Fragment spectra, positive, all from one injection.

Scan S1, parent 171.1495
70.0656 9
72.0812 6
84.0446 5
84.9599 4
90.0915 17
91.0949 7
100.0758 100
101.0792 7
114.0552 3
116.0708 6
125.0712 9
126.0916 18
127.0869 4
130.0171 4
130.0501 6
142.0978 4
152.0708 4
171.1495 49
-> Ion formula C9H19N2O+; adduct and structure open. RT 0.3 min.
Annotated peaks: 70.0656 C4H8N+ loss of C5H11NO; 72.0812 C4H10N+ loss of C5H9NO; 84.0446 C4H6NO+ loss of C5H13N; 90.0915 C4H12NO+ loss of C5H7N; 100.0758 C5H10NO+ loss of C4H9N; 126.0916 C7H12NO+ loss of C2H7N; 127.0869 C6H11N2O+ loss of C3H8; 171.1495 C9H19N2O+ (precursor)

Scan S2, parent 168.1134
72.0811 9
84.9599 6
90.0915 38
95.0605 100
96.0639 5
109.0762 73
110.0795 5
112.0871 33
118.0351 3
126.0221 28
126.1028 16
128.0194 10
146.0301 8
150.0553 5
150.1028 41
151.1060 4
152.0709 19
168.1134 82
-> Likely formula C8H13N3O ([M+H]+, ion C8H14N3O+). RT 0.3 min.
Annotated peaks: 72.0811 C4H10N+ loss of C4H4N2O; 90.0915 C4H12NO+ loss of C4H2N2; 95.0605 C5H7N2+ loss of C3H7NO; 109.0762 C6H9N2+ loss of C2H5NO; 112.0871 C5H10N3+ loss of C3H4O; 126.1028 C6H12N3+ loss of C2H2O; 150.1028 C8H12N3+ loss of H2O; 168.1134 C8H14N3O+ (precursor)

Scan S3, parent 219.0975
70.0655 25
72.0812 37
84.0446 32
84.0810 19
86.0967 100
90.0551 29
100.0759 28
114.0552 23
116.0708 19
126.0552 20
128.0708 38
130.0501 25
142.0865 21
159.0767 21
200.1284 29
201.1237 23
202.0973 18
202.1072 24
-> Likely formula C8H14N2O5 ([M+H]+, ion C8H15N2O5+). RT 0.3 min.
Annotated peaks: 70.0655 C4H8N+ loss of C4H7NO5; 72.0812 C4H10N+ loss of C4H5NO5; 84.0446 C4H6NO+ loss of C4H9NO4; 84.0810 C5H10N+ loss of C3H5NO5; 86.0967 C5H12N+ loss of C3H3NO5; 90.0551 C3H8NO2+ loss of C5H7NO3; 100.0759 C5H10NO+ loss of C3H5NO4; 114.0552 C5H8NO2+ loss of C3H7NO3; 116.0708 C5H10NO2+ loss of C3H5NO3; 126.0552 C6H8NO2+ loss of C2H7NO3; 128.0708 C6H10NO2+ loss of C2H5NO3; 130.0501 C5H8NO3+ loss of C3H7NO2; 142.0865 C7H12NO2+ loss of CH3NO3; 159.0767 C6H11N2O3+ loss of C2H4O2

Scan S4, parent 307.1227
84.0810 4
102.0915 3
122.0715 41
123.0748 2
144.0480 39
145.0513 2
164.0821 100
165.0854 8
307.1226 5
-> Likely formula C14H19N4O2S ([M]+, ion C14H19N4O2S+). Class: Diazines. RT 0.4 min.
Structure candidates for C14H19N4O2S [M]+, most likely first: CC(=O)Nc1nc(C)ncc1C[n+]1csc(CCO)c1C (in silico), p=20%; CC(=O)OCCc1sc[n+](Cc2cnc(C)nc2N)c1C, p=9%; CC(=O)Nc1ccc(C[n+]2csc(CCO)c2C)c(N)n1, p=3%; not listed, p=68%
Annotated peaks: 122.0715 C6H8N3+ loss of C8H11NO2S; 144.0480 C6H10NOS+ loss of C8H9N3O; 164.0821 C8H10N3O+ loss of C6H9NOS; 307.1226 C14H19N4O2S+ (precursor)

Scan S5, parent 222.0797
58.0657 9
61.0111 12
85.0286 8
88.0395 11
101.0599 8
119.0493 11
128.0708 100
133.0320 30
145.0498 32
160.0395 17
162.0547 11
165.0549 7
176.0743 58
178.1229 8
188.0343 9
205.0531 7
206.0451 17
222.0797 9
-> Likely formula C8H15NO4S ([M+H]+, ion C8H16NO4S+). Class: Carboxylic acids and derivatives. RT 0.4 min.
Annotated peaks: 58.0657 C3H8N+ loss of C5H8O4S; 61.0111 C2H5S+ loss of C6H11NO4; 85.0286 C4H5O2+ loss of C4H11NO2S; 88.0395 C3H6NO2+ loss of C5H10O2S; 101.0599 C5H9O2+ loss of C3H7NO2S; 119.0493 C8H7O+ loss of H9NO3S; 128.0708 C6H10NO2+ loss of C2H6O2S; 133.0320 C5H9O2S+ loss of C3H7NO2; 145.0498 C6H9O4+ loss of C2H7NS; 176.0743 C7H14NO2S+ loss of CH2O2; 205.0531 C8H13O4S+ loss of NH3; 222.0797 C8H16NO4S+ (precursor)

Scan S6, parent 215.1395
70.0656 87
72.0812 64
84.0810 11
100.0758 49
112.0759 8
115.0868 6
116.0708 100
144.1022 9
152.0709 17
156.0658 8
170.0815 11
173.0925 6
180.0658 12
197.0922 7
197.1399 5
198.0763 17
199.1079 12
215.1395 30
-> Likely formula C10H18N2O3 ([M+H]+, ion C10H19N2O3+). Class: Carboxylic acids and derivatives. RT 0.4 min.
Annotated peaks: 70.0656 C4H8N+ loss of C6H11NO3; 72.0812 C4H10N+ loss of C6H9NO3; 84.0810 C5H10N+ loss of C5H9NO3; 100.0758 C5H10NO+ loss of C5H9NO2; 112.0759 C6H10NO+ loss of C4H9NO2; 115.0868 C5H11N2O+ loss of C5H8O2; 116.0708 C5H10NO2+ loss of C5H9NO; 144.1022 C7H14NO2+ loss of C3H5NO; 152.0709 C8H10NO2+ loss of C2H9NO; 156.0658 C7H10NO3+ loss of C3H9N; 170.0815 C8H12NO3+ loss of C2H7N; 173.0925 C7H13N2O3+ loss of C3H6; 199.1079 C9H15N2O3+ loss of CH4; 215.1395 C10H19N2O3+ (precursor)

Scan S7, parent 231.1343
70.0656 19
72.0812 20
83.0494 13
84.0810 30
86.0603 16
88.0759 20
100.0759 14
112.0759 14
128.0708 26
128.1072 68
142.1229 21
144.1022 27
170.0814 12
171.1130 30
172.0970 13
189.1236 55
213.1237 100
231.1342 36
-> Ion formula C10H19N2O4+; adduct and structure open. RT 0.4 min.
Annotated peaks: 70.0656 C4H8N+ loss of C6H11NO4; 72.0812 C4H10N+ loss of C6H9NO4; 83.0494 C5H7O+ loss of C5H12N2O3; 84.0810 C5H10N+ loss of C5H9NO4; 86.0603 C4H8NO+ loss of C6H11NO3; 88.0759 C4H10NO+ loss of C6H9NO3; 100.0759 C5H10NO+ loss of C5H9NO3; 112.0759 C6H10NO+ loss of C4H9NO3; 128.0708 C6H10NO2+ loss of C4H9NO2; 128.1072 C7H14NO+ loss of C3H5NO3; 142.1229 C8H16NO+ loss of C2H3NO3; 144.1022 C7H14NO2+ loss of C3H5NO2; 170.0814 C8H12NO3+ loss of C2H7NO; 171.1130 C8H15N2O2+ loss of C2H4O2; 172.0970 C8H14NO3+ loss of C2H5NO; 189.1236 C8H17N2O3+ loss of C2H2O; 213.1237 C10H17N2O3+ loss of H2O; 231.1342 C10H19N2O4+ (precursor)

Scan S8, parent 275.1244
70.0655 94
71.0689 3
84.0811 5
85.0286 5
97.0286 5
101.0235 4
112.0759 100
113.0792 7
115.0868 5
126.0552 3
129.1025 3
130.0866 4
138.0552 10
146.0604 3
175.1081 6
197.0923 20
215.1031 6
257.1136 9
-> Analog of 2,5-Bis(acetylamino)pentanoic acid (CC(=O)NCCCC(NC(C)=O)C(=O)O); mass difference +58.0055, +C2H2O2. Formula C11H18N2O6, [M+H]+. The scaffold is a hypothesis. RT 0.4 min.
Annotated peaks: 70.0655 C4H8N+; 85.0286 C4H5O2+ loss of C7H14N2O4; 97.0286 C5H5O2+ loss of C6H14N2O4; 112.0759 C6H10NO+ loss of C5H9NO5; 115.0868 C5H11N2O+ loss of C6H8O5; 129.1025 C6H13N2O+ loss of C5H6O5; 130.0866 C6H12NO2+ loss of C5H7NO4; 175.1081 C7H15N2O3+ loss of C4H4O3; 197.0923 C9H13N2O3+ loss of C2H6O3; 215.1031 C9H15N2O4+ loss of C2H4O2; 257.1136 C11H17N2O5+ loss of H2O

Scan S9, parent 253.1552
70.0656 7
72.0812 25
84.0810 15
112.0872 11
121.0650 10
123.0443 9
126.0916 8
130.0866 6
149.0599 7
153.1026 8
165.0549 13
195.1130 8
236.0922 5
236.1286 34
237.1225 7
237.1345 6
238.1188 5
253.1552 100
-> Ion C13H21N2O3+; neutral C13H20N2O3, RDBE 5; structure open. RT 0.5 min.
Annotated peaks: 70.0656 C4H8N+ loss of C9H13NO3; 72.0812 C4H10N+ loss of C9H11NO3; 84.0810 C5H10N+ loss of C8H11NO3; 121.0650 C8H9O+ loss of C5H12N2O2; 123.0443 C7H7O2+ loss of C6H14N2O; 126.0916 C7H12NO+ loss of C6H9NO2; 130.0866 C6H12NO2+ loss of C7H9NO; 149.0599 C9H9O2+ loss of C4H12N2O; 153.1026 C8H13N2O+ loss of C5H8O2; 165.0549 C9H9O3+ loss of C4H12N2; 195.1130 C10H15N2O2+ loss of C3H6O; 236.1286 C13H18NO3+ loss of NH3; 253.1552 C13H21N2O3+ (precursor)

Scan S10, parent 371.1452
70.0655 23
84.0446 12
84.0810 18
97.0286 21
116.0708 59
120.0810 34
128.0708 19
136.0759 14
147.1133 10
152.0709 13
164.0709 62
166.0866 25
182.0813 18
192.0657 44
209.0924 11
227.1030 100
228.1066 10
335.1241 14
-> Ion formula probably C16H23N2O8+. RT 0.5 min.
Annotated peaks: 70.0655 C4H8N+; 84.0446 C4H6NO+; 84.0810 C5H10N+; 97.0286 C5H5O2+; 116.0708 C5H10NO2+; 120.0810 C8H10N+; 128.0708 C6H10NO2+; 136.0759 C8H10NO+; 147.1133 C6H15N2O2+; 152.0709 C8H10NO2+; 164.0709 C9H10NO2+; 166.0866 C9H12NO2+; 182.0813 C9H12NO3+ loss of C7H11NO5; 192.0657 C10H10NO3+ loss of C6H13NO5; 209.0924 C10H13N2O3+ loss of C6H10O5; 227.1030 C10H15N2O4+ loss of C6H8O4; 335.1241 C16H19N2O6+ loss of 2 H2O

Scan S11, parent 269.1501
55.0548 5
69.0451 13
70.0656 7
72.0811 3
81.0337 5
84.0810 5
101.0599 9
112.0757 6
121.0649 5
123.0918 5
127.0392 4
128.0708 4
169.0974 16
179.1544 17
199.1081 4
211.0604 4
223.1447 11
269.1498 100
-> Ion formula probably C13H21N2O4+. RT 0.6 min.
Annotated peaks: 55.0548 C4H7+; 69.0451 C3H5N2+; 70.0656 C4H8N+ loss of C9H13NO4; 72.0811 C4H10N+ loss of C9H11NO4; 81.0337 C5H5O+ loss of C8H16N2O3; 84.0810 C5H10N+ loss of C8H11NO4; 101.0599 C5H9O2+ loss of C8H12N2O2; 112.0757 C6H10NO+ loss of C7H11NO3; 121.0649 C8H9O+ loss of C5H12N2O3; 123.0918 C7H11N2+ loss of C6H10O4; 127.0392 C6H7O3+ loss of C7H14N2O; 128.0708 C6H10NO2+ loss of C7H11NO2; 169.0974 C8H13N2O2+ loss of C5H8O2; 179.1544 C11H19N2+ loss of C2H2O4; 199.1081 C9H15N2O3+ loss of C4H6O; 223.1447 C12H19N2O2+ loss of CH2O2; 269.1498 C13H21N2O4+ (precursor)

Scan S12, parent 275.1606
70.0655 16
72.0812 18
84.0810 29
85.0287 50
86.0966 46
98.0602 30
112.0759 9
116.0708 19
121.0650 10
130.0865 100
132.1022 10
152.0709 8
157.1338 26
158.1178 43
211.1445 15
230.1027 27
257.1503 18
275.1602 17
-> Likely formula C12H22N2O5 ([M+H]+, ion C12H23N2O5+). Class: Carboxylic acids and derivatives. RT 0.6 min.
Structure candidates for C12H22N2O5 [M+H]+, most likely first: CC(C)C(NCC(=O)NC(C(=O)O)C(C)C)C(=O)O, p=9%; CC(=O)NCCCCNC(CCCC(=O)O)C(=O)O, p=3%; not listed, p=88%
Annotated peaks: 70.0655 C4H8N+; 72.0812 C4H10N+; 84.0810 C5H10N+ loss of C7H13NO5; 85.0287 C4H5O2+ loss of C8H18N2O3; 86.0966 C5H12N+ loss of C7H11NO5; 98.0602 C5H8NO+ loss of C7H15NO4; 112.0759 C6H10NO+ loss of C6H13NO4; 116.0708 C5H10NO2+ loss of C7H13NO3; 121.0650 C8H9O+ loss of C4H14N2O4; 130.0865 C6H12NO2+ loss of C6H11NO3; 132.1022 C6H14NO2+ loss of C6H9NO3; 157.1338 C8H17N2O+ loss of C4H6O4; 158.1178 C8H16NO2+ loss of C4H7NO3; 211.1445 C11H19N2O2+ loss of CH2O2 + H2O; 230.1027 C10H16NO5+ loss of C2H7N; 257.1503 C12H21N2O4+ loss of H2O; 275.1602 C12H23N2O5+ (precursor)

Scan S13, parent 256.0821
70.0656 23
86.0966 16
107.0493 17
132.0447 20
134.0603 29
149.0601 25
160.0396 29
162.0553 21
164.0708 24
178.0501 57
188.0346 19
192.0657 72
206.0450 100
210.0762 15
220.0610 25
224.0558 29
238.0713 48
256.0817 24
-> Likely formula C11H13NO6 ([M+H]+, ion C11H14NO6+). RT 0.6 min.
Annotated peaks: 70.0656 C4H8N+ loss of C7H6O6; 107.0493 C7H7O+ loss of C4H7NO5; 132.0447 C8H6NO+ loss of C3H8O5; 134.0603 C8H8NO+ loss of C3H6O5; 149.0601 C9H9O2+ loss of C2H5NO4; 160.0396 C9H6NO2+ loss of C2H8O4; 162.0553 C9H8NO2+ loss of C2H6O4; 164.0708 C9H10NO2+ loss of C2H4O4; 178.0501 C9H8NO3+ loss of C2H6O3; 188.0346 C10H6NO3+ loss of CH8O3; 192.0657 C10H10NO3+ loss of CH2O2 + H2O; 206.0450 C10H8NO4+ loss of CH6O2; 210.0762 C10H12NO4+ loss of CH2O2; 220.0610 C11H10NO4+ loss of 2 H2O; 224.0558 C10H10NO5+ loss of CH4O; 238.0713 C11H12NO5+ loss of H2O; 256.0817 C11H14NO6+ (precursor)

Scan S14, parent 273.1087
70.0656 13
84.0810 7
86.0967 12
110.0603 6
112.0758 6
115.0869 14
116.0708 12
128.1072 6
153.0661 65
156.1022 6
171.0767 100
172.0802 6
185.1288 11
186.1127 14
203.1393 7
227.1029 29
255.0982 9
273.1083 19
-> Likely formula C11H16N2O6 ([M+H]+, ion C11H17N2O6+). RT 0.7 min.
Annotated peaks: 70.0656 C4H8N+; 84.0810 C5H10N+ loss of C6H7NO6; 86.0967 C5H12N+ loss of C6H5NO6; 110.0603 C6H8NO+ loss of C5H9NO5; 112.0758 C6H10NO+ loss of C5H7NO5; 115.0869 C5H11N2O+ loss of C6H6O5; 116.0708 C5H10NO2+ loss of C6H7NO4; 128.1072 C7H14NO+ loss of C4H3NO5; 153.0661 C7H9N2O2+ loss of C4H8O4; 156.1022 C8H14NO2+ loss of C3H3NO4; 171.0767 C7H11N2O3+ loss of C4H6O3; 185.1288 C9H17N2O2+ loss of C2O4; 186.1127 C9H16NO3+ loss of C2HNO3; 227.1029 C10H15N2O4+ loss of CH2O2; 255.0982 C11H15N2O5+ loss of H2O; 273.1083 C11H17N2O6+ (precursor)

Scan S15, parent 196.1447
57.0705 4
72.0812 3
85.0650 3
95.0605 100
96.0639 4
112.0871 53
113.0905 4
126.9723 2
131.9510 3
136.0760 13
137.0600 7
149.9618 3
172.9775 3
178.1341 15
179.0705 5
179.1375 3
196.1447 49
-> Likely formula C10H17N3O ([M+H]+, ion C10H18N3O+). Class: Fatty Acyls. RT 0.7 min.
Annotated peaks: 57.0705 C4H9+ loss of C6H9N3O; 95.0605 C5H7N2+ loss of C5H11NO; 112.0871 C5H10N3+ loss of C5H8O; 136.0760 C8H10NO+ loss of C2H8N2; 178.1341 C10H16N3+ loss of H2O; 196.1447 C10H18N3O+ (precursor)

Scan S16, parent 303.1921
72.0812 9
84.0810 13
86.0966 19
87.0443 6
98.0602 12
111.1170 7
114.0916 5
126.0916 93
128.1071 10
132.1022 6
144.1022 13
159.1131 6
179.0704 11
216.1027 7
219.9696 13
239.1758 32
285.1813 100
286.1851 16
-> Likely formula C14H26N2O5 ([M+H]+, ion C14H27N2O5+). Class: Carboxylic acids and derivatives. RT 0.8 min.
Annotated peaks: 72.0812 C4H10N+; 84.0810 C5H10N+; 86.0966 C5H12N+; 87.0443 C4H7O2+; 98.0602 C5H8NO+; 111.1170 C8H15+ loss of C6H12N2O5; 114.0916 C6H12NO+ loss of C8H15NO4; 126.0916 C7H12NO+ loss of C7H15NO4; 128.1071 C7H14NO+ loss of C7H13NO4; 132.1022 C6H14NO2+ loss of C8H13NO3; 144.1022 C7H14NO2+ loss of C7H13NO3; 159.1131 C7H15N2O2+ loss of C7H12O3; 239.1758 C13H23N2O2+ loss of CH2O2 + H2O; 285.1813 C14H25N2O4+ loss of H2O

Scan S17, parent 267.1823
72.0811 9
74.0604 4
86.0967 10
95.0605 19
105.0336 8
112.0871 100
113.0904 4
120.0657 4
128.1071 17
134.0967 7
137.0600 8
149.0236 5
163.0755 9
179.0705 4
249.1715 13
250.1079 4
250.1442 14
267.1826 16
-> Likely formula C13H22N4O2 ([M+H]+, ion C13H23N4O2+). Class: Carboxylic acids and derivatives. RT 0.9 min.
Structure candidates for C13H22N4O2 [M+H]+, most likely first: CC(=O)NC(CC(C)C)C(=O)NCCc1cnc[nH]1 (in silico), p=5%; CCC(=O)NC(C(=O)NCCc1cnc[nH]1)C(C)C (in silico), p=3%; CCC(C)C(NC(C)=O)C(=O)NCCc1cnc[nH]1 (in silico), p=3%; not listed, p=89%
Annotated peaks: 72.0811 C4H10N+ loss of C9H13N3O2; 86.0967 C5H12N+ loss of C8H11N3O2; 95.0605 C5H7N2+ loss of C8H16N2O2; 105.0336 C7H5O+ loss of C6H18N4O; 112.0871 C5H10N3+ loss of C8H13NO2; 128.1071 C7H14NO+ loss of C6H9N3O; 134.0967 C9H12N+ loss of C4H11N3O2; 137.0600 C8H9O2+ loss of C5H14N4; 163.0755 C10H11O2+ loss of C3H12N4; 249.1715 C13H21N4O+ loss of H2O; 267.1826 C13H23N4O2+ (precursor)

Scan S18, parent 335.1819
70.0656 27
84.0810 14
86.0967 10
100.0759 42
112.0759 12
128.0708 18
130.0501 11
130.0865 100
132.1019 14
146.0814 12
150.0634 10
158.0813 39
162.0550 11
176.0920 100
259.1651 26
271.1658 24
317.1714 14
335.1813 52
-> Likely formula C14H26N2O7 ([M+H]+, ion C14H27N2O7+). Class: Carboxylic acids and derivatives. RT 0.9 min.
Annotated peaks: 70.0656 C4H8N+; 84.0810 C5H10N+; 86.0967 C5H12N+; 100.0759 C5H10NO+; 112.0759 C6H10NO+; 128.0708 C6H10NO2+; 130.0501 C5H8NO3+; 130.0865 C6H12NO2+; 132.1019 C6H14NO2+; 146.0814 C6H12NO3+ loss of C8H15NO4; 158.0813 C7H12NO3+ loss of C7H15NO4; 162.0550 C9H8NO2+ loss of C5H19NO5; 176.0920 C7H14NO4+ loss of C7H13NO3; 259.1651 C12H23N2O4+ loss of C2H4O3; 271.1658 C13H23N2O4+ loss of CH2O2 + H2O; 317.1714 C14H25N2O6+ loss of H2O; 335.1813 C14H27N2O7+ (precursor)

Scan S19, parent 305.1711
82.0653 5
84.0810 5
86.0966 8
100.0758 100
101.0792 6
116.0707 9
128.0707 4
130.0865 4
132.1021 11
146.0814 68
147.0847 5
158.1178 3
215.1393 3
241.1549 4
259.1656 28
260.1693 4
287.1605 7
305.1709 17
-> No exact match. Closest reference: a known compound, CC(NC(C(=O)O)C(C)O)C(=O)O ([M+H]+ 192.0866), shifted by +113.0841 (+C6H11NO). That gives C13H24N2O6 ([M+H]+). Treat the relationship as a lead only. RT 1.0 min.
Annotated peaks: 82.0653 C5H8N+; 84.0810 C5H10N+; 100.0758 C5H10NO+; 128.0707 C6H10NO2+ loss of C7H15NO4; 146.0814 C6H12NO3+ loss of C7H13NO3; 215.1393 C10H19N2O3+ loss of C3H6O3; 241.1549 C12H21N2O3+ loss of CH2O2 + H2O; 259.1656 C12H23N2O4+ loss of CH2O2; 287.1605 C13H23N2O5+ loss of H2O; 305.1709 C13H25N2O6+ (precursor)

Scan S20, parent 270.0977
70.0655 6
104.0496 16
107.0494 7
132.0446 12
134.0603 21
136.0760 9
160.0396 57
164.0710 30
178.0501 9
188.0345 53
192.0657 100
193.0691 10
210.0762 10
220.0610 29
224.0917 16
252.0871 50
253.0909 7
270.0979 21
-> Likely formula C12H15NO6 ([M+H]+, ion C12H16NO6+). RT 1.1 min.
Annotated peaks: 70.0655 C4H8N+; 104.0496 C7H6N+ loss of C5H10O6; 107.0494 C7H7O+ loss of C5H9NO5; 132.0446 C8H6NO+ loss of C4H10O5; 134.0603 C8H8NO+ loss of C4H8O5; 136.0760 C8H10NO+ loss of C4H6O5; 160.0396 C9H6NO2+ loss of C3H10O4; 164.0710 C9H10NO2+ loss of C3H6O4; 178.0501 C9H8NO3+ loss of C3H8O3; 188.0345 C10H6NO3+ loss of C2H10O3; 192.0657 C10H10NO3+ loss of C2H6O3; 210.0762 C10H12NO4+ loss of C2H4O2; 220.0610 C11H10NO4+ loss of CH6O2; 224.0917 C11H14NO4+ loss of CH2O2; 252.0871 C12H14NO5+ loss of H2O; 270.0979 C12H16NO6+ (precursor)

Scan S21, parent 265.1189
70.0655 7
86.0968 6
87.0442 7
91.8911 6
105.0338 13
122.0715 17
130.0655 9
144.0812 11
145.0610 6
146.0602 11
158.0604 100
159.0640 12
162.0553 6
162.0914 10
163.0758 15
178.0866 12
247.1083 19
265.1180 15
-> Ion formula C13H17N2O4+; adduct and structure open. RT 1.2 min.
Annotated peaks: 70.0655 C4H8N+ loss of C9H9NO4; 86.0968 C5H12N+ loss of C8H5NO4; 87.0442 C4H7O2+ loss of C9H10N2O2; 105.0338 C7H5O+ loss of C6H12N2O3; 130.0655 C9H8N+ loss of C4H9NO4; 144.0812 C10H10N+ loss of C3H7NO4; 145.0610 C5H9N2O3+ loss of C8H8O; 146.0602 C9H8NO+ loss of C4H9NO3; 158.0604 C10H8NO+ loss of C3H9NO3; 162.0553 C9H8NO2+ loss of C4H9NO2; 162.0914 C10H12NO+ loss of C3H5NO3; 163.0758 C10H11O2+ loss of C3H6N2O2; 178.0866 C10H12NO2+ loss of C3H5NO2; 247.1083 C13H15N2O3+ loss of H2O; 265.1180 C13H17N2O4+ (precursor)

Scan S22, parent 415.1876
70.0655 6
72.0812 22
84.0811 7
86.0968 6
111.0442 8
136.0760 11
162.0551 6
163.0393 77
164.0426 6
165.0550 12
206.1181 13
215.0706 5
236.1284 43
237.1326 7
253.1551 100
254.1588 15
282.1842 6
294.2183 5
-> Likely formula C22H26N2O6 ([M+H]+, ion C22H27N2O6+). Class: Cinnamic acids and derivatives. RT 1.2 min.
Structure candidates for C22H26N2O6 [M+H]+, most likely first: O=C(C=Cc1ccc(O)c(O)c1)NCCCCNC(=O)CCc1ccc(O)c(O)c1 (in silico), p=22%; not listed, p=78%
Annotated peaks: 70.0655 C4H8N+; 72.0812 C4H10N+; 84.0811 C5H10N+; 86.0968 C5H12N+; 111.0442 C6H7O2+; 136.0760 C8H10NO+; 162.0551 C9H8NO2+; 163.0393 C9H7O3+; 165.0550 C9H9O3+; 206.1181 C12H16NO2+; 215.0706 C13H11O3+; 236.1284 C13H18NO3+ loss of C9H9NO3; 253.1551 C13H21N2O3+ loss of C9H6O3

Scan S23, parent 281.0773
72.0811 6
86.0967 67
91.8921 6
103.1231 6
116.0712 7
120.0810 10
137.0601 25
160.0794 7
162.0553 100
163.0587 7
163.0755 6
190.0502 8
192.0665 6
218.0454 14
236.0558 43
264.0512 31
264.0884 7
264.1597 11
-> Ion formula C12H13N2O6+; adduct and structure open. RT 1.2 min.
Annotated peaks: 120.0810 C8H10N+ loss of C4H3NO6; 137.0601 C8H9O2+ loss of C4H4N2O4; 162.0553 C9H8NO2+ loss of C3H5NO4; 163.0755 C10H11O2+ loss of C2H2N2O4; 190.0502 C10H8NO3+ loss of C2H5NO3; 192.0665 C10H10NO3+ loss of C2H3NO3; 218.0454 C11H8NO4+ loss of CH5NO2; 236.0558 C11H10NO5+ loss of CH3NO; 264.0512 C12H10NO6+ loss of NH3

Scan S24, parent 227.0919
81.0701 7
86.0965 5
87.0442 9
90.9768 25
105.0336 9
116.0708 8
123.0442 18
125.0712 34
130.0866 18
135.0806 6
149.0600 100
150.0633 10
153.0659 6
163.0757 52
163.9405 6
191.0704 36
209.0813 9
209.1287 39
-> Likely formula C11H14O5 ([M+H]+, ion C11H15O5+). RT 1.4 min.
Annotated peaks: 81.0701 C6H9+ loss of C5H6O5; 87.0442 C4H7O2+ loss of C7H8O3; 105.0336 C7H5O+ loss of C4H10O4; 123.0442 C7H7O2+ loss of C4H8O3; 135.0806 C9H11O+ loss of C2H4O4; 149.0600 C9H9O2+ loss of C2H6O3; 163.0757 C10H11O2+ loss of CH2O2 + H2O; 191.0704 C11H11O3+ loss of 2 H2O; 209.0813 C11H13O4+ loss of H2O

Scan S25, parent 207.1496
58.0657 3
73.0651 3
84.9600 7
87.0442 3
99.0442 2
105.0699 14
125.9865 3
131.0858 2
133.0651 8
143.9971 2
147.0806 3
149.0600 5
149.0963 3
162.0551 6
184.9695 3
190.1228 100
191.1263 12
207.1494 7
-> Ion formula C12H19N2O+; adduct and structure open. RT 1.6 min.
Annotated peaks: 105.0699 C8H9+ loss of C4H10N2O; 133.0651 C9H9O+ loss of C3H10N2; 190.1228 C12H16NO+ loss of NH3; 207.1494 C12H19N2O+ (precursor)

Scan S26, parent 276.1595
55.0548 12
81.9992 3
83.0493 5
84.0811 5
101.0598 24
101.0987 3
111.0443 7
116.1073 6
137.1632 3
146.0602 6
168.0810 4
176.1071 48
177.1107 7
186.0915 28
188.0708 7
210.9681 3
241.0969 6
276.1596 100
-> Ion formula C16H22NO3+; adduct and structure open. RT 1.6 min.
Annotated peaks: 55.0548 C4H7+; 83.0493 C5H7O+ loss of C11H15NO2; 84.0811 C5H10N+ loss of C11H12O3; 101.0598 C5H9O2+ loss of C11H13NO; 111.0443 C6H7O2+ loss of C10H15NO; 116.1073 C6H14NO+ loss of C10H8O2; 146.0602 C9H8NO+ loss of C7H14O2; 176.1071 C11H14NO+ loss of C5H8O2; 186.0915 C12H12NO+ loss of C4H10O2; 188.0708 C11H10NO2+ loss of C5H12O; 276.1596 C16H22NO3+ (precursor)

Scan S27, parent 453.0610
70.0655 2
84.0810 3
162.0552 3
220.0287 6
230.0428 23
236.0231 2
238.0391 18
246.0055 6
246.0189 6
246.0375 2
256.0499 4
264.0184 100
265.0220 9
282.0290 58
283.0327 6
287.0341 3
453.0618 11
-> No confident match or formula. RT 1.9 min.

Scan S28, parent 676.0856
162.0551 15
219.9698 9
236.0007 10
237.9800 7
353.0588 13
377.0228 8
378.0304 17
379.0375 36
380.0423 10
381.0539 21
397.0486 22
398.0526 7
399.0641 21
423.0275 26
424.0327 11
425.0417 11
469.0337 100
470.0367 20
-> Not annotated. RT 1.9 min.

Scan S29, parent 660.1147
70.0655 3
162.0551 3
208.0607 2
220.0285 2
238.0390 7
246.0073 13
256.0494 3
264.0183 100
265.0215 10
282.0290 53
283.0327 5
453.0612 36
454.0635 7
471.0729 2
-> No confident match or formula. RT 1.9 min.

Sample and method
Organism: Mus musculus
Instrument: Q Exactive
Material: feces
Method: C18 positive mode DDA Q Exactive
Dataset: Maternal Infant Mouse Antibiotics
MassIVE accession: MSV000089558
